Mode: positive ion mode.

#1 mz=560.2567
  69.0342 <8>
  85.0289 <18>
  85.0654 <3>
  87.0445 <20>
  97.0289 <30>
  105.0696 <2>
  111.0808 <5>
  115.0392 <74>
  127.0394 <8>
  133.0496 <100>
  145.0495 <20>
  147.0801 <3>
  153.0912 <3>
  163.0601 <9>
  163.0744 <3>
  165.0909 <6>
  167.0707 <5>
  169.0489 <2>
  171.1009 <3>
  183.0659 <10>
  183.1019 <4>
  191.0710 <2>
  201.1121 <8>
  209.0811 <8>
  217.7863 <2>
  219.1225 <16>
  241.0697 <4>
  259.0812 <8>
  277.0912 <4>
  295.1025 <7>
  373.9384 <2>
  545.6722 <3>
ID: Ion C22H42NO15+, likely [M+NH4]+ of C22H38O15; structure open. Eluted at 3.5 min.
Peak formulas, by exact mass: 295.1025: C11H19O9+; 259.0812: C11H15O7+; 241.0697: C11H13O6+; 219.1225: C10H19O5+; 209.0811: C11H13O4+; 201.1121: C10H17O4+; 183.0659: C9H11O4+; 167.0707: C9H11O3+; 165.0909: C10H13O2+; 163.0601: C6H11O5+; 145.0495: C6H9O4+; 133.0496: C5H9O4+; 127.0394: C6H7O3+; 115.0392: C5H7O3+; 111.0808: C7H11O+; 97.0289: C5H5O2+; 87.0445: C4H7O2+; 85.0289: C4H5O2+; 69.0342: C4H5O+

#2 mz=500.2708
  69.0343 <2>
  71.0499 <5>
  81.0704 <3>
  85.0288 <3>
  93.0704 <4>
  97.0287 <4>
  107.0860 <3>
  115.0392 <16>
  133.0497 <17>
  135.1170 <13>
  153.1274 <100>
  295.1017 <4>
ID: Ion C21H42NO12+, likely [M+NH4]+ of C21H38O12; structure open. Eluted at 3.5 min.
Peak formulas, by exact mass: 295.1017: C11H19O9+; 153.1274: C10H17O+; 135.1170: C10H15+; 133.0497: C5H9O4+; 115.0392: C5H7O3+; 71.0499: C4H7O+

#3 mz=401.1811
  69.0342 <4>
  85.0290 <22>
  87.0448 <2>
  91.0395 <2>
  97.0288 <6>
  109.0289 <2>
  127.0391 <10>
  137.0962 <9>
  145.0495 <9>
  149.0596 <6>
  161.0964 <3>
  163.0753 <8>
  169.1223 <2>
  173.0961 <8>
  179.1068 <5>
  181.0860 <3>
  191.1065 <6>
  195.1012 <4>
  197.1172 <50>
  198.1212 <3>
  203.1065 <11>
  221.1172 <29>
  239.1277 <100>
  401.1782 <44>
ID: Ion C19H29O9+, likely [M+H]+ of C19H28O9; structure open. Eluted at 3.7 min.
Peak formulas, by exact mass: 401.1782: precursor; 239.1277: C13H19O4+; 221.1172: C13H17O3+; 203.1065: C13H15O2+; 197.1172: C11H17O3+; 195.1012: C11H15O3+; 191.1065: C12H15O2+; 179.1068: C11H15O2+; 173.0961: C12H13O+; 163.0753: C10H11O2+; 149.0596: C9H9O2+; 145.0495: C6H9O4+; 137.0962: C9H13O+; 127.0391: C6H7O3+; 97.0288: C5H5O2+; 85.0290: C4H5O2+

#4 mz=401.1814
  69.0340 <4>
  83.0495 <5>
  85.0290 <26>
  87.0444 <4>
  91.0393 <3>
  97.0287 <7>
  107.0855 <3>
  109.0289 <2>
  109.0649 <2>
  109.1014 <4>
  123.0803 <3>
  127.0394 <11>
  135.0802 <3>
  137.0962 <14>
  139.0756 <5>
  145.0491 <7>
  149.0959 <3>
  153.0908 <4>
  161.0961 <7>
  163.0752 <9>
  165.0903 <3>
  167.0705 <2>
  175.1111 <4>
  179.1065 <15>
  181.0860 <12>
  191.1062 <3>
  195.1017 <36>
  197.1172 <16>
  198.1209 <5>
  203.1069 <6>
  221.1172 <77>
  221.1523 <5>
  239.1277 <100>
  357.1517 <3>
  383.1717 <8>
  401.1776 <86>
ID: Unassigned. Eluted at 3.7 min.

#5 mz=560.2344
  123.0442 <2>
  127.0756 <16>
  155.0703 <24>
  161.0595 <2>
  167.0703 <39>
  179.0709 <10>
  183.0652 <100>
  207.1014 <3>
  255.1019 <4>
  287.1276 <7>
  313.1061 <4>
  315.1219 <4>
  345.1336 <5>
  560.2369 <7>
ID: Ion C25H38NO13+, likely [M+NH4]+ of C25H34O13; structure open. Eluted at 3.7 min.
Peak formulas, by exact mass: 560.2369: precursor; 287.1276: C17H19O4+; 255.1019: C16H15O3+; 183.0652: C9H11O4+; 179.0709: C10H11O3+; 167.0703: C9H11O3+; 155.0703: C8H11O3+; 127.0756: C7H11O2+

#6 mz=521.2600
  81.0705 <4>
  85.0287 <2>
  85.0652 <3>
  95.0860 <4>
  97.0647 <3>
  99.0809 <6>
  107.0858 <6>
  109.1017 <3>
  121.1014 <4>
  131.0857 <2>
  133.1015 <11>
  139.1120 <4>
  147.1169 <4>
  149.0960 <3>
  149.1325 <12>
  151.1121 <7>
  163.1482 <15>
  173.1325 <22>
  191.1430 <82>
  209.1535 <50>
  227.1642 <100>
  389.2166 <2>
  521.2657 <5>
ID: The ion is C24H41O12+. Class: Fatty Acyls. Eluted at 3.7 min.
Peak formulas, by exact mass: 521.2657: precursor; 227.1642: C13H23O3+; 209.1535: C13H21O2+; 191.1430: C13H19O+; 173.1325: C13H17+; 163.1482: C12H19+; 151.1121: C10H15O+; 149.1325: C11H17+; 133.1015: C10H13+; 121.1014: C9H13+; 107.0858: C8H11+; 99.0809: C6H11O+; 81.0705: C6H9+

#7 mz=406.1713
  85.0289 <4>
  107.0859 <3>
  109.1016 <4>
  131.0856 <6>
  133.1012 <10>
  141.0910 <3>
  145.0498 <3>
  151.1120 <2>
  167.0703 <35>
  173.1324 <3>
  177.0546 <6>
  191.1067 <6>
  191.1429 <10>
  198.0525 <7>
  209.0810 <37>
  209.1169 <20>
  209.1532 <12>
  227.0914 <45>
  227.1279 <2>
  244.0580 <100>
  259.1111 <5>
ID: Ion C17H28NO10+, likely [M+NH4]+ of C17H24O10; structure open. Eluted at 3.7 min.
Peak formulas, by exact mass: 244.0580: C10H12O7+•; 227.0914: C11H15O5+; 209.1532: C13H21O2+; 209.1169: C12H17O3+; 209.0810: C11H13O4+; 191.1429: C13H19O+; 191.1067: C12H15O2+; 177.0546: C10H9O3+; 167.0703: C9H11O3+; 133.1012: C10H13+; 131.0856: C10H11+; 109.1016: C8H13+
Structure candidates for C17H24O10 [M+NH4]+, most likely first: Geniposide, COC(=O)C1=COC(OC2OC(CO)C(O)C(O)C2O)C2C(CO)=CCC12, p=0.24; Epivogeloside, C=CC1C(OC2OC(CO)C(O)C(O)C2O)OC=C2C(=O)OC(OC)CC21, p=0.07; none of these, p=0.69

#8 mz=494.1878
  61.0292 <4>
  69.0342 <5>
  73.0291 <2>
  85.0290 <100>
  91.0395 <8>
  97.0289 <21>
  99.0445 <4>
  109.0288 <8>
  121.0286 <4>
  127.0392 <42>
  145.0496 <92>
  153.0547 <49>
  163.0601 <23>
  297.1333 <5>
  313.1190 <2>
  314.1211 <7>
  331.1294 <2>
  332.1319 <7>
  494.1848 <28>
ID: Level 3: related to the [M+NH4]+ ion of a known compound, C=CCc1ccc(OC2OC(COC3OC(CO)C(O)C(O)C3O)C(O)C(O)C2O)c(O)c1, with +O -CH2 (+1.9793 Da). Ion C20H32NO13+, neutral C20H28O13. Treat the relationship as a lead only. Eluted at 3.8 min.
Peak formulas, by exact mass: 494.1848: precursor; 163.0601: C6H11O5+; 153.0547: C8H9O3+; 145.0496: C6H9O4+; 127.0392: C6H7O3+; 109.0288: C6H5O2+; 99.0445: C5H7O2+; 97.0289: C5H5O2+; 91.0395: C3H7O3+; 85.0290: C4H5O2+; 73.0291: C3H5O2+; 69.0342: C4H5O+; 61.0292: C2H5O2+

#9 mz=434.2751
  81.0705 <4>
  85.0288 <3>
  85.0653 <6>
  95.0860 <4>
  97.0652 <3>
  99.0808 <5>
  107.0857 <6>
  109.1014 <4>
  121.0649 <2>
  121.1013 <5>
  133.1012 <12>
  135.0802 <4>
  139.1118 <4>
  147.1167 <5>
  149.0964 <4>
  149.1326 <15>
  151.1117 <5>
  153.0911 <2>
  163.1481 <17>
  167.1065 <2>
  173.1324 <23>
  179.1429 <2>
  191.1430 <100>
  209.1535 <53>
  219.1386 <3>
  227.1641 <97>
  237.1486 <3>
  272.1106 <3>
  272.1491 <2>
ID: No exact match. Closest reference: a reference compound, CC(=O)CCC1=C(C)C(OC2OC(CO)C(O)C(O)C2O)C(O)CC1(C)C ([M+NH4]+ 406.2435), shifted by +28.0313 (+C2H4). Formula C21H36O8, [M+NH4]+. The link is tentative. Eluted at 3.8 min.
Peak formulas, by exact mass: 227.1641: C13H23O3+; 209.1535: C13H21O2+; 191.1430: C13H19O+; 179.1429: C12H19O+; 173.1324: C13H17+; 163.1481: C12H19+; 151.1117: C10H15O+; 149.1326: C11H17+; 149.0964: C10H13O+; 147.1167: C11H15+; 135.0802: C9H11O+; 133.1012: C10H13+; 121.1013: C9H13+; 109.1014: C8H13+; 107.0857: C8H11+; 99.0808: C6H11O+; 97.0652: C6H9O+; 95.0860: C7H11+; 85.0653: C5H9O+; 85.0288: C4H5O2+; 81.0705: C6H9+

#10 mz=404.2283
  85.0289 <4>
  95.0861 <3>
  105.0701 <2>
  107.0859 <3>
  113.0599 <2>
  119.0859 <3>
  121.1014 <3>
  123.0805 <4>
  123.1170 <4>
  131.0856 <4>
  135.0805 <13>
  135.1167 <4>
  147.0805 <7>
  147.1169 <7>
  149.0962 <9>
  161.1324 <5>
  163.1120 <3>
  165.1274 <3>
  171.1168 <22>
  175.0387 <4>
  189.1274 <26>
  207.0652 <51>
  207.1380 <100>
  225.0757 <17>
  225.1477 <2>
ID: Ion C19H34NO8+, likely [M+NH4]+ of C19H30O8; structure open. Eluted at 3.9 min.
Peak formulas, by exact mass: 207.1380: C13H19O2+; 207.0652: C11H11O4+; 189.1274: C13H17O+; 171.1168: C13H15+; 161.1324: C12H17+; 149.0962: C10H13O+; 147.1169: C11H15+; 147.0805: C10H11O+; 135.0805: C9H11O+; 123.1170: C9H15+; 123.0805: C8H11O+

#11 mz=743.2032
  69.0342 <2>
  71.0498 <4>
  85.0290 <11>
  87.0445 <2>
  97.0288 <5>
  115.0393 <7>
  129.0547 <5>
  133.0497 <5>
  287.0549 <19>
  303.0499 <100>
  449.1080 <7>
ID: The ion is C32H39O20+. Class: Flavonoids. Eluted at 3.9 min.
Peak formulas, by exact mass: 449.1080: C21H21O11+; 303.0499: C15H11O7+; 287.0549: C15H11O6+; 133.0497: C5H9O4+; 129.0547: C6H9O3+; 115.0393: C5H7O3+; 97.0288: C5H5O2+; 85.0290: C4H5O2+; 71.0498: C4H7O+

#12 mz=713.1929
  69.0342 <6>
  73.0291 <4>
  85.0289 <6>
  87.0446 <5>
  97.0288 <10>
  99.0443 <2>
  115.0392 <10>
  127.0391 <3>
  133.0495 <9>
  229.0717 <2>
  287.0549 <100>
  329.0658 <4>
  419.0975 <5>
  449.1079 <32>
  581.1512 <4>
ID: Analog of Camelliaside B (CC1OC(OCC2OC(Oc3c(-c4ccc(O)cc4)oc4cc(O)cc(O)c4c3=O)C(OC3OCC(O)C(O)C3O)C(O)C2O)C(O)C(O)C1O); mass difference -14.0157, -CH2. Ion C31H37O19+, neutral C31H36O19. Likely change: one CH2 fewer (demethylated form or lower homolog). The scaffold is a hypothesis. Eluted at 4.2 min.
Peak formulas, by exact mass: 581.1512: C26H29O15+; 449.1079: C21H21O11+; 419.0975: C20H19O10+; 287.0549: C15H11O6+; 229.0717: C10H13O6+; 133.0495: C5H9O4+; 115.0392: C5H7O3+; 97.0288: C5H5O2+; 85.0289: C4H5O2+; 73.0291: C3H5O2+; 69.0342: C4H5O+

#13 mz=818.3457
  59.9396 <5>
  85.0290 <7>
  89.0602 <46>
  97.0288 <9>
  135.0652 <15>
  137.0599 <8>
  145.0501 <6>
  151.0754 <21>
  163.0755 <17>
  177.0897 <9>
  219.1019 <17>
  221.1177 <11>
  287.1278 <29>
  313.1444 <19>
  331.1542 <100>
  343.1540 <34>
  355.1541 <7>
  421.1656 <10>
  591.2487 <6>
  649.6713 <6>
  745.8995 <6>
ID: Ion C37H56NO19+, likely [M+NH4]+ of C37H52O19; structure open. Class: 2-arylbenzofuran flavonoids. Eluted at 4.2 min.
Peak formulas, by exact mass: 591.2487: C23H43O17+; 421.1656: C25H25O6+; 355.1541: C21H23O5+; 343.1540: C20H23O5+; 331.1542: C19H23O5+; 313.1444: C19H21O4+; 287.1278: C17H19O4+; 221.1177: C13H17O3+; 219.1019: C13H15O3+; 163.0755: C10H11O2+; 151.0754: C9H11O2+; 145.0501: C6H9O4+; 137.0599: C8H9O2+; 135.0652: C5H11O4+; 97.0288: C5H5O2+; 89.0602: C4H9O2+; 85.0290: C4H5O2+

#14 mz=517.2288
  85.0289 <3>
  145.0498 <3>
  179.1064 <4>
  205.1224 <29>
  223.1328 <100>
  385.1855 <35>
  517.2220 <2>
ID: Ion C24H37O12+, likely [M+H]+ of C24H36O12; structure open. Eluted at 4.3 min.
Peak formulas, by exact mass: 385.1855: C19H29O8+; 223.1328: C13H19O3+; 205.1224: C13H17O2+

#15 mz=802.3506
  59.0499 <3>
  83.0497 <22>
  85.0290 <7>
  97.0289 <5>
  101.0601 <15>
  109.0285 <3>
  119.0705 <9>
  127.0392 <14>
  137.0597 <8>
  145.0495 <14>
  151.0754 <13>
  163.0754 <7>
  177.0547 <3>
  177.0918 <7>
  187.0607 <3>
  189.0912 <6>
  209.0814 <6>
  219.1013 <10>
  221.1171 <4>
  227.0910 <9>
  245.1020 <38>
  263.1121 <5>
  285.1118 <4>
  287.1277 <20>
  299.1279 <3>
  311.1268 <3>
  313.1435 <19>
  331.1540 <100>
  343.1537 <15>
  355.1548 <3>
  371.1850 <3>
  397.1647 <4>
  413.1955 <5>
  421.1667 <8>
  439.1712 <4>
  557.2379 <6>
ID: Ion C37H56NO18+, likely [M+NH4]+ of C37H52O18; structure open. Eluted at 4.4 min.
Peak formulas, by exact mass: 421.1667: C25H25O6+; 413.1955: C24H29O6+; 397.1647: C23H25O6+; 343.1537: C20H23O5+; 331.1540: C19H23O5+; 313.1435: C19H21O4+; 287.1277: C17H19O4+; 263.1121: C11H19O7+; 245.1020: C11H17O6+; 227.0910: C11H15O5+; 219.1013: C13H15O3+; 209.0814: C11H13O4+; 189.0912: C12H13O2+; 177.0918: C11H13O2+; 163.0754: C10H11O2+; 151.0754: C9H11O2+; 145.0495: C6H9O4+; 137.0597: C8H9O2+; 127.0392: C6H7O3+; 119.0705: C5H11O3+; 101.0601: C5H9O2+; 97.0289: C5H5O2+; 85.0290: C4H5O2+; 83.0497: C5H7O+

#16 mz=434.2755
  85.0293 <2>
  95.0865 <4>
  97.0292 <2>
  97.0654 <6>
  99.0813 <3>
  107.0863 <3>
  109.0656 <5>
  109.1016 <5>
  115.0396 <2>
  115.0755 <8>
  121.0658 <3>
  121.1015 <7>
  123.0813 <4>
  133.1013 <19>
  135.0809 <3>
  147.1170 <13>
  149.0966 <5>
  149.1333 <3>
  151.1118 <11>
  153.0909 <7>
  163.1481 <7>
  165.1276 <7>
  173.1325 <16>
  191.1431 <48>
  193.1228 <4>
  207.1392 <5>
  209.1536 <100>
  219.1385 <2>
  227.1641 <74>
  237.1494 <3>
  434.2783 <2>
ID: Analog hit: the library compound | CC(=O)CCC1=C(C)C(OC2OC(CO)C(O)C(O)C2O)C(O)CC1(C)C | [M+NH4]+ | delta +28.0313 | +C2H4. So [M+NH4]+ of C21H36O8. The link is tentative. Eluted at 4.4 min.
Peak formulas, by exact mass: 434.2783: precursor; 227.1641: C13H23O3+; 209.1536: C13H21O2+; 191.1431: C13H19O+; 173.1325: C13H17+; 163.1481: C12H19+; 151.1118: C10H15O+; 149.1333: C11H17+; 149.0966: C10H13O+; 147.1170: C11H15+; 135.0809: C9H11O+; 133.1013: C10H13+; 123.0813: C8H11O+; 121.1015: C9H13+; 109.1016: C8H13+; 109.0656: C7H9O+; 107.0863: C8H11+; 99.0813: C6H11O+; 97.0654: C6H9O+; 97.0292: C5H5O2+; 95.0865: C7H11+; 85.0293: C4H5O2+

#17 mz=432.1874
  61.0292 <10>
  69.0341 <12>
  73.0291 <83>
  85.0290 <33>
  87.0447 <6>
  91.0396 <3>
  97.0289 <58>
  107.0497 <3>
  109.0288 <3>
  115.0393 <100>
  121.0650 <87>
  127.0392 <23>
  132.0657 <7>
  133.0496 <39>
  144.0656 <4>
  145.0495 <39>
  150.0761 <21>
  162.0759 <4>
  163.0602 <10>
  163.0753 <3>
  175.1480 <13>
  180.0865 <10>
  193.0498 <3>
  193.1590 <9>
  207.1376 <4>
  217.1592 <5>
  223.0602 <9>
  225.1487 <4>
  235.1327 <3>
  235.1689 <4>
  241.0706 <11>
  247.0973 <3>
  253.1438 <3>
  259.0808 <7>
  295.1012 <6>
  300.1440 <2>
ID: The ion is C19H30NO10+. Eluted at 4.5 min.
Peak formulas, by exact mass: 295.1012: C11H19O9+; 259.0808: C11H15O7+; 241.0706: C11H13O6+; 235.1689: C15H23O2+; 223.0602: C11H11O5+; 217.1592: C15H21O+; 193.1590: C13H21O+; 180.0865: C6H14NO5+; 175.1480: C13H19+; 163.0602: C6H11O5+; 162.0759: C6H12NO4+; 150.0761: C5H12NO4+; 145.0495: C6H9O4+; 133.0496: C5H9O4+; 127.0392: C6H7O3+; 121.0650: C8H9O+; 115.0393: C5H7O3+; 97.0289: C5H5O2+; 87.0447: C4H7O2+; 85.0290: C4H5O2+; 73.0291: C3H5O2+; 69.0341: C4H5O+; 61.0292: C2H5O2+

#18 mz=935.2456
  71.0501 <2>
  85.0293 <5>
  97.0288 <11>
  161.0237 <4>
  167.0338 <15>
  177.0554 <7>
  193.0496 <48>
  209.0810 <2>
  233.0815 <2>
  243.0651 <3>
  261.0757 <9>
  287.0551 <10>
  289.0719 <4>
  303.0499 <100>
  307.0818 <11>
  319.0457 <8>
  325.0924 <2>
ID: The ion is C42H47O24+. Class: Flavonoids. Eluted at 4.5 min.
Peak formulas, by exact mass: 319.0457: C15H11O8+; 307.0818: C15H15O7+; 303.0499: C15H11O7+; 287.0551: C15H11O6+; 261.0757: C14H13O5+; 193.0496: C10H9O4+; 177.0554: C10H9O3+; 167.0338: C8H7O4+; 161.0237: C9H5O3+; 97.0288: C5H5O2+; 85.0293: C4H5O2+

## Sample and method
Species: Hydnophytum simplex
Mass spectrometer: Orbitrap Fusion
Material: leaf
Setting: botanical garden, adult live plants
Data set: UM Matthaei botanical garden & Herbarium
Keywords: Plant peptides
Accession: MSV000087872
